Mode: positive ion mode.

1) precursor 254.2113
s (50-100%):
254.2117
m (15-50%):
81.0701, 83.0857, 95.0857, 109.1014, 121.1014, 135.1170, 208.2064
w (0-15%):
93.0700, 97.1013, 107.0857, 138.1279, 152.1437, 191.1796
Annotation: Ion formula C15H28NO2+; adduct and structure open. Retention 10.8 min.
Assigned peaks: m/z 81.0701 C6H9+ | m/z 83.0857 C6H11+ | m/z 93.0700 C7H9+ | m/z 95.0857 C7H11+ | m/z 97.1013 C7H13+ | m/z 107.0857 C8H11+ | m/z 109.1014 C8H13+ | m/z 121.1014 C9H13+ | m/z 135.1170 C10H15+ | m/z 138.1279 C9H16N+ | m/z 152.1437 C10H18N+ | m/z 191.1796 C14H23+ loss of CH5NO2 | m/z 208.2064 C14H26N+ loss of CH2O2 | m/z 254.2117 C15H28NO2+ precursor

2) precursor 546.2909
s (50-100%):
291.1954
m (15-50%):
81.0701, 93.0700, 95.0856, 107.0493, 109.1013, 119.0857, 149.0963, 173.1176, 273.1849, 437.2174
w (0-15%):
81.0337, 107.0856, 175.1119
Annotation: C26H44NO11+; most likely C26H40O11 as [M+NH4]+. No structure assigned. Retention 10.8 min.
Assigned peaks: m/z 81.0337 C5H5O+ | m/z 81.0701 C6H9+ | m/z 93.0700 C7H9+ | m/z 95.0856 C7H11+ | m/z 107.0493 C7H7O+ | m/z 107.0856 C8H11+ | m/z 109.1013 C8H13+ | m/z 119.0857 C9H11+ | m/z 149.0963 C10H13O+ | m/z 173.1176 C9H17O3+ | m/z 175.1119 C12H15O+ | m/z 273.1849 C18H25O2+ | m/z 291.1954 C18H27O3+ | m/z 437.2174 C23H33O8+

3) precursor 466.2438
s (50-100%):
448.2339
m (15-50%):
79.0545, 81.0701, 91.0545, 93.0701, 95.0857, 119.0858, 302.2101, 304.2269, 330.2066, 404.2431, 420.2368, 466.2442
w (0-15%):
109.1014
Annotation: C24H36NO8+; most likely C24H35NO8 as [M+H]+. No structure assigned. Retention 10.8 min.
Assigned peaks: m/z 79.0545 C6H7+ | m/z 81.0701 C6H9+ | m/z 91.0545 C7H7+ | m/z 93.0701 C7H9+ | m/z 95.0857 C7H11+ | m/z 109.1014 C8H13+ | m/z 119.0858 C9H11+ | m/z 304.2269 C19H30NO2+ | m/z 330.2066 C20H28NO3+ | m/z 404.2431 C23H34NO5+ loss of CH2O3 | m/z 420.2368 C23H34NO6+ loss of CH2O2 | m/z 448.2339 C24H34NO7+ loss of H2O | m/z 466.2442 C24H36NO8+ precursor

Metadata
Organism or sample type: Solanum lycopersicum
Instrument: Q Exactive
This injection: extract: methanol-water (1:1); time: 1 days post planting; method: Scherzo column, positive ESI, Q Exactive; material: Seedling
Project: Tomato Endophyte Positive Mode
Tags: Tomato, Endophyte
